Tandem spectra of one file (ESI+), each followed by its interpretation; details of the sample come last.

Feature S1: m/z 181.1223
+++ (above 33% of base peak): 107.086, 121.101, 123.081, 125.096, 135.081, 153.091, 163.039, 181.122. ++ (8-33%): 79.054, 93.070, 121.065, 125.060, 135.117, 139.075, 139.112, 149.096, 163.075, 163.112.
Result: Composition C11H17O2+; not identified further. RT = 944 s.
Annotated peaks: 79.054 C6H7+ | 93.070 C7H9+ loss of C4H8O2 | 107.086 C8H11+ loss of C3H6O2 | 121.065 C8H9O+ loss of C3H8O | 121.101 C9H13+ loss of C2H4O2 | 123.081 C8H11O+ loss of C3H6O | 125.060 C7H9O2+ loss of C4H8 | 125.096 C8H13O+ loss of C3H4O | 135.081 C9H11O+ loss of C2H6O | 135.117 C10H15+ loss of CH2O2 | 139.075 C8H11O2+ loss of C3H6 | 139.112 C9H15O+ loss of C2H2O | 149.096 C10H13O+ loss of CH4O | 153.091 C9H13O2+ loss of C2H4 | 163.112 C11H15O+ loss of H2O | 181.122 precursor

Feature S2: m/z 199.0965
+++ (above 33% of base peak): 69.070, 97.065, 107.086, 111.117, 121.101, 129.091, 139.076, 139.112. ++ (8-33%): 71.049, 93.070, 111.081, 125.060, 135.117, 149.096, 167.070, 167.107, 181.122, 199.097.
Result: Composition C10H15O4+; not identified further. RT = 945 s.
Annotated peaks: 69.070 C5H9+ | 71.049 C4H7O+ | 93.070 C7H9+ | 97.065 C6H9O+ | 107.086 C8H11+ loss of C2H4O4 | 111.081 C7H11O+ loss of C3H4O3 | 111.117 C8H15+ loss of C2O4 | 121.101 C9H13+ loss of CH2O4 | 125.060 C7H9O2+ loss of C3H6O2 | 129.091 C7H13O2+ loss of C3H2O2 | 139.076 C8H11O2+ loss of C2H4O2 | 167.070 C9H11O3+ loss of CH4O | 199.097 precursor

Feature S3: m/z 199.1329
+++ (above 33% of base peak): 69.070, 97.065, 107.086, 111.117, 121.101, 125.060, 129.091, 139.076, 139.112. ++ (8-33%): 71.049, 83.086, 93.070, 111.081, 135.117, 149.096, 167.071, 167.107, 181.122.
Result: Composition C11H19O3+; not identified further. RT = 946 s.
Annotated peaks: 69.070 C5H9+ | 71.049 C4H7O+ | 83.086 C6H11+ | 93.070 C7H9+ | 97.065 C6H9O+ | 107.086 C8H11+ loss of C3H8O3 | 111.081 C7H11O+ loss of C4H8O2 | 111.117 C8H15+ loss of C3H4O3 | 121.101 C9H13+ loss of C2H6O3 | 125.060 C7H9O2+ loss of C4H10O | 129.091 C7H13O2+ loss of C4H6O | 135.117 C10H15+ loss of CH2O2 + H2O | 139.076 C8H11O2+ loss of C3H8O | 139.112 C9H15O+ loss of C2H4O2 | 149.096 C10H13O+ loss of CH6O2 | 167.107 C10H15O2+ loss of CH4O | 181.122 C11H17O2+ loss of H2O

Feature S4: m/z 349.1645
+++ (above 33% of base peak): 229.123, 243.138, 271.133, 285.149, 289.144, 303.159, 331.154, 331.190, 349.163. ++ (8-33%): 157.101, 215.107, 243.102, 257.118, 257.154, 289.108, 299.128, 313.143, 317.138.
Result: Composition C19H25O6+; not identified further. RT = 948 s.
Annotated peaks: 157.101 C12H13+ | 215.107 C14H15O2+ | 229.123 C15H17O2+ | 243.102 C15H15O3+ | 243.138 C16H19O2+ | 257.118 C16H17O3+ loss of C3H8O3 | 257.154 C17H21O2+ loss of C2H4O4 | 271.133 C17H19O3+ loss of C2H6O3 | 285.149 C18H21O3+ loss of CH2O2 + H2O | 289.108 C16H17O5+ loss of C3H8O | 289.144 C17H21O4+ loss of C2H4O2 | 299.128 C18H19O4+ loss of CH6O2 | 303.159 C18H23O4+ loss of CH2O2 | 313.143 C19H21O4+ loss of 2 H2O | 317.138 C18H21O5+ loss of CH4O | 331.154 C19H23O5+ loss of H2O | 349.163 precursor

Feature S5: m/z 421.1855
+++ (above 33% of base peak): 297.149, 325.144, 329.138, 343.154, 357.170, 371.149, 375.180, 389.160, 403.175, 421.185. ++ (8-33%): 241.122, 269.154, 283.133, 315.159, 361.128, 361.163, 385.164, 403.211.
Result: Likely formula C22H28O8 ([M+H]+, ion C22H29O8+). RT = 949 s.
Annotated peaks: 241.122 C16H17O2+ | 269.154 C18H21O2+ | 283.133 C18H19O3+ | 297.149 C19H21O3+ | 315.159 C19H23O4+ | 325.144 C20H21O4+ loss of C2H8O4 | 329.138 C19H21O5+ loss of C3H8O3 | 343.154 C20H23O5+ loss of C2H6O3 | 357.170 C21H25O5+ loss of CH2O2 + H2O | 361.128 C19H21O7+ loss of C3H8O | 371.149 C21H23O6+ loss of CH6O2 | 375.180 C21H27O6+ loss of CH2O2 | 385.164 C22H25O6+ loss of 2 H2O | 389.160 C21H25O7+ loss of CH4O | 403.175 C22H27O7+ loss of H2O | 421.185 precursor

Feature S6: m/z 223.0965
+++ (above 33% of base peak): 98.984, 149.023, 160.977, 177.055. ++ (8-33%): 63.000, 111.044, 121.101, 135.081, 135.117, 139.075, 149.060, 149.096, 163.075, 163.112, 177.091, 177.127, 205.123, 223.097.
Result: Likely formula C12H14O4 ([M+H]+, ion C12H15O4+). RT = 949 s.
Annotated peaks: 111.044 C6H7O2+ | 121.101 C9H13+ | 135.081 C9H11O+ loss of C3H4O3 | 135.117 C10H15+ loss of C2O4 | 139.075 C8H11O2+ loss of C4H4O2 | 149.023 C8H5O3+ loss of C4H10O | 149.060 C9H9O2+ loss of C3H6O2 | 149.096 C10H13O+ loss of C2H2O3 | 163.075 C10H11O2+ loss of C2H4O2 | 177.055 C10H9O3+ loss of C2H6O | 177.091 C11H13O2+ loss of CH2O2 | 223.097 precursor

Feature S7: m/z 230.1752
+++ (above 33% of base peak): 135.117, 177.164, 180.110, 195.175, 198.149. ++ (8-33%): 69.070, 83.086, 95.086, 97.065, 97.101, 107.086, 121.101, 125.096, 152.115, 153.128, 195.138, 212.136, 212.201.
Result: Composition C12H24NO3+; not identified further. RT = 950 s.
Annotated peaks: 69.070 C5H9+ | 83.086 C6H11+ | 95.086 C7H11+ | 97.065 C6H9O+ | 97.101 C7H13+ | 107.086 C8H11+ | 121.101 C9H13+ | 125.096 C8H13O+ | 135.117 C10H15+ loss of C2H9NO3 | 153.128 C10H17O+ loss of C2H7NO2 | 195.138 C12H19O2+ loss of H2O + NH3 | 198.149 C11H20NO2+ loss of CH4O

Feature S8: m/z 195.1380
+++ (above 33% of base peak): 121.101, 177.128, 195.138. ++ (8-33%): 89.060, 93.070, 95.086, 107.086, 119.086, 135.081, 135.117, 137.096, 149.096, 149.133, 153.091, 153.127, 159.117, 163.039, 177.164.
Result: Composition C12H19O2+; not identified further. May be an in-source fragment of S7. RT = 950 s.
Annotated peaks: 93.070 C7H9+ | 95.086 C7H11+ | 107.086 C8H11+ loss of C4H8O2 | 119.086 C9H11+ loss of C3H8O2 | 121.101 C9H13+ loss of C3H6O2 | 135.081 C9H11O+ loss of C3H8O | 135.117 C10H15+ loss of C2H4O2 | 137.096 C9H13O+ loss of C3H6O | 149.096 C10H13O+ loss of C2H6O | 149.133 C11H17+ loss of CH2O2 | 153.091 C9H13O2+ loss of C3H6 | 153.127 C10H17O+ loss of C2H2O | 159.117 C12H15+ loss of 2 H2O | 177.128 C12H17O+ loss of H2O | 195.138 precursor

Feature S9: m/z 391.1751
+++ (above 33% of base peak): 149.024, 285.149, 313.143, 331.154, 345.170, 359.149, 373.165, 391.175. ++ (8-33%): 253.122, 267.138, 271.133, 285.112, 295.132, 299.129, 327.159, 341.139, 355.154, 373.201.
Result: Likely formula C21H26O7 ([M+H]+, ion C21H27O7+). RT = 950 s.
Annotated peaks: 149.024 C8H5O3+ | 253.122 C17H17O2+ | 267.138 C18H19O2+ | 271.133 C17H19O3+ | 285.112 C17H17O4+ | 285.149 C18H21O3+ | 295.132 C19H19O3+ loss of C2H8O4 | 313.143 C19H21O4+ loss of C2H6O3 | 327.159 C20H23O4+ loss of CH2O2 + H2O | 331.154 C19H23O5+ loss of C2H4O2 | 341.139 C20H21O5+ loss of CH6O2 | 345.170 C20H25O5+ loss of CH2O2 | 355.154 C21H23O5+ loss of 2 H2O | 359.149 C20H23O6+ loss of CH4O | 373.165 C21H25O6+ loss of H2O | 391.175 precursor

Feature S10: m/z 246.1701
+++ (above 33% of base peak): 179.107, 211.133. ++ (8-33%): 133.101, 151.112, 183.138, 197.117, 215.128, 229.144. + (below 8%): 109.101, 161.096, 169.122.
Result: Composition C12H24NO4+; not identified further. RT = 951 s.
Annotated peaks: 109.101 C8H13+ | 133.101 C10H13+ | 151.112 C10H15O+ loss of C2H9NO3 | 161.096 C11H13O+ loss of CH11NO3 | 179.107 C11H15O2+ loss of CH9NO2 | 183.138 C11H19O2+ loss of CH5NO2 | 197.117 C11H17O3+ loss of CH7NO | 211.133 C12H19O3+ loss of H2O + NH3 | 215.128 C11H19O4+ loss of CH5N | 229.144 C12H21O4+ loss of NH3

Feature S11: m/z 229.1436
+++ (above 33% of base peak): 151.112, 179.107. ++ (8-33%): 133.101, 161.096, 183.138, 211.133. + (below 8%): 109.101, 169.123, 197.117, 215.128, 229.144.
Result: Composition C12H21O4+; not identified further. RT = 951 s.
Annotated peaks: 109.101 C8H13+ | 133.101 C10H13+ loss of C2H8O4 | 151.112 C10H15O+ loss of C2H6O3 | 161.096 C11H13O+ loss of CH8O3 | 179.107 C11H15O2+ loss of CH6O2 | 183.138 C11H19O2+ loss of CH2O2 | 197.117 C11H17O3+ loss of CH4O | 211.133 C12H19O3+ loss of H2O | 215.128 C11H19O4+ loss of CH2 | 229.144 precursor

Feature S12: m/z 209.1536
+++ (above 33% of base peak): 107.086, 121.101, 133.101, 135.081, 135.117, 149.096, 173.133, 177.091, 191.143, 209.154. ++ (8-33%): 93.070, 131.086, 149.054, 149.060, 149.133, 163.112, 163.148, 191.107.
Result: Composition C13H21O2+; not identified further. RT = 953 s.
Chance of each structure for C13H20O2 [M+H]+: CC(=O)C=CC12OC1(C)CCCC2(C)C (0.11) | 3,3,5-trimethyl-4-[(E)-3-oxobut-1-enyl]cyclohexan-1-one, CC(=O)C=CC1C(C)CC(=O)CC1(C)C (0.03) | none of these (0.86)
Annotated peaks: 93.070 C7H9+ | 107.086 C8H11+ | 121.101 C9H13+ loss of C4H8O2 | 131.086 C10H11+ loss of C3H10O2 | 133.101 C10H13+ loss of C3H8O2 | 135.081 C9H11O+ loss of C4H10O | 135.117 C10H15+ loss of C3H6O2 | 149.096 C10H13O+ loss of C3H8O | 149.133 C11H17+ loss of C2H4O2 | 163.112 C11H15O+ loss of C2H6O | 163.148 C12H19+ loss of CH2O2 | 173.133 C13H17+ loss of 2 H2O | 191.143 C13H19O+ loss of H2O | 209.154 precursor

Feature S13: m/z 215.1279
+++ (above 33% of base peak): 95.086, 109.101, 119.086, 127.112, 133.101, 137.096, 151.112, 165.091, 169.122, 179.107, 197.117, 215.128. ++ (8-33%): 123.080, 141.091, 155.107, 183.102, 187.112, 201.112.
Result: Likely formula C11H18O4 ([M+H]+, ion C11H19O4+). RT = 954 s.
Annotated peaks: 95.086 C7H11+ | 109.101 C8H13+ | 119.086 C9H11+ loss of C2H8O4 | 123.080 C8H11O+ loss of C3H8O3 | 127.112 C8H15O+ loss of C3H4O3 | 133.101 C10H13+ loss of CH6O4 | 137.096 C9H13O+ loss of C2H6O3 | 141.091 C8H13O2+ loss of C3H6O2 | 151.112 C10H15O+ loss of CH2O2 + H2O | 155.107 C9H15O2+ loss of C2H4O2 | 165.091 C10H13O2+ loss of CH6O2 | 169.122 C10H17O2+ loss of CH2O2 | 179.107 C11H15O2+ loss of 2 H2O | 183.102 C10H15O3+ loss of CH4O | 197.117 C11H17O3+ loss of H2O | 201.112 C10H17O4+ loss of CH2 | 215.128 precursor

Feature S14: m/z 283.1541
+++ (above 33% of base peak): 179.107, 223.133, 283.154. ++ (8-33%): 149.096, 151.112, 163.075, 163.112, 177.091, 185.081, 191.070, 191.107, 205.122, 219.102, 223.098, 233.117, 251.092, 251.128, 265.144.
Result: Likely formula C15H22O5 ([M+H]+, ion C15H23O5+). RT = 954 s.
Annotated peaks: 149.096 C10H13O+ | 151.112 C10H15O+ | 163.075 C10H11O2+ | 163.112 C11H15O+ | 177.091 C11H13O2+ | 179.107 C11H15O2+ | 185.081 C9H13O4+ loss of C6H10O | 191.107 C12H15O2+ loss of C3H8O3 | 205.122 C13H17O2+ loss of C2H6O3 | 219.102 C13H15O3+ loss of C2H8O2 | 223.098 C12H15O4+ loss of C3H8O | 223.133 C13H19O3+ loss of C2H4O2 | 233.117 C14H17O3+ loss of CH6O2 | 251.128 C14H19O4+ loss of CH4O | 265.144 C15H21O4+ loss of H2O | 283.154 precursor

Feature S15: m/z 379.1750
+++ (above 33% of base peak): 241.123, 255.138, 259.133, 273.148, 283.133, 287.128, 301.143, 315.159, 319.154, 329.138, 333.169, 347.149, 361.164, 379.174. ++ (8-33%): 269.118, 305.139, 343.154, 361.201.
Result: Composition C20H27O7+; not identified further. RT = 954 s.
Annotated peaks: 241.123 C16H17O2+ | 255.138 C17H19O2+ | 259.133 C16H19O3+ | 269.118 C17H17O3+ | 273.148 C17H21O3+ | 283.133 C18H19O3+ loss of C2H8O4 | 287.128 C17H19O4+ loss of C3H8O3 | 301.143 C18H21O4+ loss of C2H6O3 | 305.139 C17H21O5+ loss of C3H6O2 | 315.159 C19H23O4+ loss of CH2O2 + H2O | 319.154 C18H23O5+ loss of C2H4O2 | 329.138 C19H21O5+ loss of CH6O2 | 333.169 C19H25O5+ loss of CH2O2 | 343.154 C20H23O5+ loss of 2 H2O | 347.149 C19H23O6+ loss of CH4O | 361.164 C20H25O6+ loss of H2O | 379.174 precursor

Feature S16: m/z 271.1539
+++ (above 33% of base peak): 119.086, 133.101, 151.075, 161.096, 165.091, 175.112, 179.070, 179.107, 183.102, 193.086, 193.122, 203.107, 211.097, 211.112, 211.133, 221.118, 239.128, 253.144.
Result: Composition C14H23O5+; not identified further. RT = 956 s.
Annotated peaks: 119.086 C9H11+ | 133.101 C10H13+ | 151.075 C9H11O2+ | 161.096 C11H13O+ | 165.091 C10H13O2+ | 175.112 C12H15O+ loss of C2H8O4 | 179.107 C11H15O2+ loss of C3H8O3 | 183.102 C10H15O3+ loss of C4H8O2 | 193.086 C11H13O3+ loss of C3H10O2 | 193.122 C12H17O2+ loss of C2H6O3 | 203.107 C13H15O2+ loss of CH8O3 | 211.097 C11H15O4+ loss of C3H8O | 211.133 C12H19O3+ loss of C2H4O2 | 221.118 C13H17O3+ loss of CH6O2 | 239.128 C13H19O4+ loss of CH4O | 253.144 C14H21O4+ loss of H2O

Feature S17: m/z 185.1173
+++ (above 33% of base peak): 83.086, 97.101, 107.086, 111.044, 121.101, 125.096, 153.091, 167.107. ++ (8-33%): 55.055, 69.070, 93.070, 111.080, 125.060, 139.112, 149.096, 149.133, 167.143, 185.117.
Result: Composition C10H17O3+; not identified further. RT = 957 s.
Annotated peaks: 55.055 C4H7+ | 69.070 C5H9+ | 83.086 C6H11+ | 93.070 C7H9+ loss of C3H8O3 | 97.101 C7H13+ loss of C3H4O3 | 107.086 C8H11+ loss of C2H6O3 | 111.044 C6H7O2+ loss of C4H10O | 111.080 C7H11O+ loss of C3H6O2 | 121.101 C9H13+ loss of CH2O2 + H2O | 125.060 C7H9O2+ loss of C3H8O | 125.096 C8H13O+ loss of C2H4O2 | 139.112 C9H15O+ loss of CH2O2 | 149.096 C10H13O+ loss of 2 H2O | 153.091 C9H13O2+ loss of CH4O | 167.107 C10H15O2+ loss of H2O | 185.117 precursor

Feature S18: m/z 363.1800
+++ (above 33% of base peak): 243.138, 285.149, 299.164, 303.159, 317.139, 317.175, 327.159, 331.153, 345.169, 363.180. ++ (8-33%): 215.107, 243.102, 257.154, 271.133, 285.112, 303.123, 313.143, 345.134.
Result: Likely formula C20H26O6 ([M+H]+, ion C20H27O6+). RT = 958 s.
Annotated peaks: 215.107 C14H15O2+ | 243.102 C15H15O3+ | 243.138 C16H19O2+ | 257.154 C17H21O2+ | 271.133 C17H19O3+ loss of C3H8O3 | 285.112 C17H17O4+ loss of C3H10O2 | 285.149 C18H21O3+ loss of C2H6O3 | 299.164 C19H23O3+ loss of CH2O2 + H2O | 303.123 C17H19O5+ loss of C3H8O | 303.159 C18H23O4+ loss of C2H4O2 | 313.143 C19H21O4+ loss of CH6O2 | 317.139 C18H21O5+ loss of C2H6O | 317.175 C19H25O4+ loss of CH2O2 | 327.159 C20H23O4+ loss of 2 H2O | 345.169 C20H25O5+ loss of H2O | 363.180 precursor

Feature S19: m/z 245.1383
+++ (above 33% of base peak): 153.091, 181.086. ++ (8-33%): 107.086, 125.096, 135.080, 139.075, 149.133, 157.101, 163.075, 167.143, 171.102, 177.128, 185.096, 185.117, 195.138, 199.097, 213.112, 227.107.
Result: Likely formula C12H20O5 ([M+H]+, ion C12H21O5+). RT = 959 s.
Annotated peaks: 107.086 C8H11+ | 125.096 C8H13O+ | 135.080 C9H11O+ | 139.075 C8H11O2+ | 149.133 C11H17+ loss of CH4O5 | 153.091 C9H13O2+ loss of C3H8O3 | 163.075 C10H11O2+ loss of C2H10O3 | 167.143 C11H19O+ loss of CH2O4 | 171.102 C9H15O3+ loss of C3H6O2 | 181.086 C10H13O3+ loss of C2H8O2 | 185.117 C10H17O3+ loss of C2H4O2 | 199.097 C10H15O4+ loss of C2H6O | 213.112 C11H17O4+ loss of CH4O

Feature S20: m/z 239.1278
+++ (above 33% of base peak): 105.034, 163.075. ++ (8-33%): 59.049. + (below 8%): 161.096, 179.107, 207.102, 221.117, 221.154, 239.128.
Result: Composition C13H19O4+; not identified further. Class: Benzene and substituted derivatives. RT = 960 s.
Annotated peaks: 59.049 C3H7O+ | 105.034 C7H5O+ | 163.075 C10H11O2+ loss of C3H8O2 | 179.107 C11H15O2+ loss of C2H4O2 | 239.128 precursor

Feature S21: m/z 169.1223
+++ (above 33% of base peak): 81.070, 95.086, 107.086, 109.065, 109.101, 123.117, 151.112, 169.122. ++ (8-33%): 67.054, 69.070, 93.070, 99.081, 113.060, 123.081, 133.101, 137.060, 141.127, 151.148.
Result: Composition C10H17O2+; not identified further. RT = 960 s.
Annotated peaks: 67.054 C5H7+ | 69.070 C5H9+ | 81.070 C6H9+ loss of C4H8O2 | 93.070 C7H9+ loss of C3H8O2 | 95.086 C7H11+ loss of C3H6O2 | 99.081 C6H11O+ loss of C4H6O | 107.086 C8H11+ loss of C2H6O2 | 109.065 C7H9O+ loss of C3H8O | 109.101 C8H13+ loss of C2H4O2 | 113.060 C6H9O2+ loss of C4H8 | 123.081 C8H11O+ loss of C2H6O | 123.117 C9H15+ loss of CH2O2 | 133.101 C10H13+ loss of 2 H2O | 141.127 C9H17O+ loss of CO | 151.112 C10H15O+ loss of H2O | 169.122 precursor

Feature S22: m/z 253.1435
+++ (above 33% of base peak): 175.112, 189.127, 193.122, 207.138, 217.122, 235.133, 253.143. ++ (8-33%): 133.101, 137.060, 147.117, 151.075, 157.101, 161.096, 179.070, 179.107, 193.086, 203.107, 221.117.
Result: Composition C14H21O4+; not identified further. RT = 961 s.
Annotated peaks: 133.101 C10H13+ | 137.060 C8H9O2+ | 147.117 C11H15+ | 151.075 C9H11O2+ | 157.101 C12H13+ loss of C2H8O4 | 161.096 C11H13O+ loss of C3H8O3 | 175.112 C12H15O+ loss of C2H6O3 | 179.070 C10H11O3+ loss of C4H10O | 179.107 C11H15O2+ loss of C3H6O2 | 189.127 C13H17O+ loss of CH2O2 + H2O | 193.086 C11H13O3+ loss of C3H8O | 193.122 C12H17O2+ loss of C2H4O2 | 203.107 C13H15O2+ loss of CH6O2 | 207.138 C13H19O2+ loss of CH2O2 | 217.122 C14H17O2+ loss of 2 H2O | 221.117 C13H17O3+ loss of CH4O | 235.133 C14H19O3+ loss of H2O | 253.143 precursor

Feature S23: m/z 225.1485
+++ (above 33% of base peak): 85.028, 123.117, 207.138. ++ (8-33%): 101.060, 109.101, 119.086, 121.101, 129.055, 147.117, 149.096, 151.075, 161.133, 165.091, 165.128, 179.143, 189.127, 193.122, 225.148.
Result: Composition C13H21O3+; not identified further. RT = 961 s.
Annotated peaks: 85.028 C4H5O2+ | 101.060 C5H9O2+ | 109.101 C8H13+ | 119.086 C9H11+ | 121.101 C9H13+ | 123.117 C9H15+ | 129.055 C6H9O3+ loss of C7H12 | 147.117 C11H15+ loss of C2H6O3 | 149.096 C10H13O+ loss of C3H8O2 | 151.075 C9H11O2+ loss of C4H10O | 161.133 C12H17+ loss of CH2O2 + H2O | 165.091 C10H13O2+ loss of C3H8O | 165.128 C11H17O+ loss of C2H4O2 | 179.143 C12H19O+ loss of CH2O2 | 189.127 C13H17O+ loss of 2 H2O | 193.122 C12H17O2+ loss of CH4O | 207.138 C13H19O2+ loss of H2O | 225.148 precursor

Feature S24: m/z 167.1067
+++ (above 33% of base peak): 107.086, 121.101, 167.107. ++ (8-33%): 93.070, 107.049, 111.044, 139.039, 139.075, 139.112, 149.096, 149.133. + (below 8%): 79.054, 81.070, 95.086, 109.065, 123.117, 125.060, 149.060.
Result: Likely formula C10H14O2 ([M+H]+, ion C10H15O2+). RT = 961 s.
Annotated peaks: 79.054 C6H7+ loss of C4H8O2 | 81.070 C6H9+ loss of C4H6O2 | 93.070 C7H9+ loss of C3H6O2 | 95.086 C7H11+ loss of C3H4O2 | 107.049 C7H7O+ loss of C3H8O | 107.086 C8H11+ loss of C2H4O2 | 109.065 C7H9O+ loss of C3H6O | 111.044 C6H7O2+ loss of C4H8 | 121.101 C9H13+ loss of CH2O2 | 123.117 C9H15+ loss of CO2 | 125.060 C7H9O2+ loss of C3H6 | 139.075 C8H11O2+ loss of C2H4 | 139.112 C9H15O+ loss of CO | 149.096 C10H13O+ loss of H2O | 167.107 precursor

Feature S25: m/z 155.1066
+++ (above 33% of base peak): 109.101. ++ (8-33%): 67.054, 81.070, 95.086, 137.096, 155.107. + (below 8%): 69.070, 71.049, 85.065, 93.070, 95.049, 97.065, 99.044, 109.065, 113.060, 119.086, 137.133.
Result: Composition C9H15O2+; not identified further. RT = 962 s.
Annotated peaks: 67.054 C5H7+ loss of C4H8O2 | 71.049 C4H7O+ loss of C5H8O | 81.070 C6H9+ loss of C3H6O2 | 93.070 C7H9+ loss of C2H6O2 | 95.049 C6H7O+ loss of C3H8O | 95.086 C7H11+ loss of C2H4O2 | 97.065 C6H9O+ loss of C3H6O | 109.065 C7H9O+ loss of C2H6O | 109.101 C8H13+ loss of CH2O2 | 119.086 C9H11+ loss of 2 H2O | 137.096 C9H13O+ loss of H2O | 155.107 precursor

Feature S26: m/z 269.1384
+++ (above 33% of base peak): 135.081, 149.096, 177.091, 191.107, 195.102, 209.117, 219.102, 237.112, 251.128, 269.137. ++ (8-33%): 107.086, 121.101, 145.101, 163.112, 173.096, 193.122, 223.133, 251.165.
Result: Likely formula C14H20O5 ([M+H]+, ion C14H21O5+). RT = 962 s.
Annotated peaks: 107.086 C8H11+ | 121.101 C9H13+ | 135.081 C9H11O+ | 145.101 C11H13+ | 149.096 C10H13O+ | 163.112 C11H15O+ | 173.096 C12H13O+ loss of C2H8O4 | 177.091 C11H13O2+ loss of C3H8O3 | 191.107 C12H15O2+ loss of C2H6O3 | 193.122 C12H17O2+ loss of C2H4O3 | 195.102 C11H15O3+ loss of C3H6O2 | 209.117 C12H17O3+ loss of C2H4O2 | 219.102 C13H15O3+ loss of CH6O2 | 223.133 C13H19O3+ loss of CH2O2 | 237.112 C13H17O4+ loss of CH4O | 251.128 C14H19O4+ loss of H2O | 269.137 precursor

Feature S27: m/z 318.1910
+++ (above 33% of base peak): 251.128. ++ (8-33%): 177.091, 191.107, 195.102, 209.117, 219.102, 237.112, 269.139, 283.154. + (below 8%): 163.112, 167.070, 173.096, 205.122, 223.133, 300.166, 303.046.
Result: Likely formula C15H24O6 ([M+NH4]+, ion C15H28NO6+). RT = 963 s.
Annotated peaks: 191.107 C12H15O2+ | 205.122 C13H17O2+ | 209.117 C12H17O3+ | 219.102 C13H15O3+ loss of C2H13NO3 | 223.133 C13H19O3+ loss of C2H9NO3 | 237.112 C13H17O4+ loss of C2H11NO2 | 251.128 C14H19O4+ loss of CH9NO2 | 269.139 C14H21O5+ loss of CH7NO | 283.154 C15H23O5+ loss of H2O + NH3

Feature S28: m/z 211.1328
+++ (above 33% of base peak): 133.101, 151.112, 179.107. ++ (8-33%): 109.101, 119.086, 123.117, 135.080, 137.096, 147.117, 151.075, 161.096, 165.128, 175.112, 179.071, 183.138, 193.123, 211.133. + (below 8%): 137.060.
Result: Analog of Methyl jasmonate (CCC=CCC1C(=O)CCC1CC(=O)OC); mass difference -14.0157, -CH2. 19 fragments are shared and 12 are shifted. That gives C12H18O3 ([M+H]+). Reads as one CH2 fewer (demethylated form or lower homolog). The scaffold is a hypothesis. RT = 963 s.
Annotated peaks: 109.101 C8H13+ | 119.086 C9H11+ loss of C3H8O3 | 123.117 C9H15+ loss of C3H4O3 | 133.101 C10H13+ loss of C2H6O3 | 135.080 C9H11O+ loss of C3H8O2 | 137.060 C8H9O2+ loss of C4H10O | 137.096 C9H13O+ loss of C3H6O2 | 147.117 C11H15+ loss of CH2O2 + H2O | 151.075 C9H11O2+ loss of C3H8O | 151.112 C10H15O+ loss of C2H4O2 | 161.096 C11H13O+ loss of CH6O2 | 165.128 C11H17O+ loss of CH2O2 | 175.112 C12H15O+ loss of 2 H2O | 179.107 C11H15O2+ loss of CH4O | 193.123 C12H17O2+ loss of H2O | 211.133 precursor

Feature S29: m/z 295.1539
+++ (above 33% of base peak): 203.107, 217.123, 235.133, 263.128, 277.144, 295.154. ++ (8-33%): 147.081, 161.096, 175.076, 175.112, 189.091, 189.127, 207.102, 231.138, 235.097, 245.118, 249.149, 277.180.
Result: Composition C16H23O5+; not identified further. RT = 963 s.
Annotated peaks: 147.081 C10H11O+ | 161.096 C11H13O+ | 175.076 C11H11O2+ | 175.112 C12H15O+ | 189.091 C12H13O2+ | 189.127 C13H17O+ | 203.107 C13H15O2+ loss of C3H8O3 | 207.102 C12H15O3+ loss of C4H8O2 | 217.123 C14H17O2+ loss of C2H6O3 | 231.138 C15H19O2+ loss of CH2O2 + H2O | 235.097 C13H15O4+ loss of C3H8O | 235.133 C14H19O3+ loss of C2H4O2 | 245.118 C15H17O3+ loss of CH6O2 | 249.149 C15H21O3+ loss of CH2O2 | 263.128 C15H19O4+ loss of CH4O | 277.144 C16H21O4+ loss of H2O | 295.154 precursor

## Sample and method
Listed for the study as a whole: Synechococcus, environmental samples
Mass spectrometer: Q Exactive HF
Preparation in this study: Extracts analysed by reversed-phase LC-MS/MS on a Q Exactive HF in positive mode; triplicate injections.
Method: positive mode LC-MS/MS, Q Exactive HF
Study: DOM Interlab-LCMS 2021 - Lab24
Keywords: InterLab Study, DOM
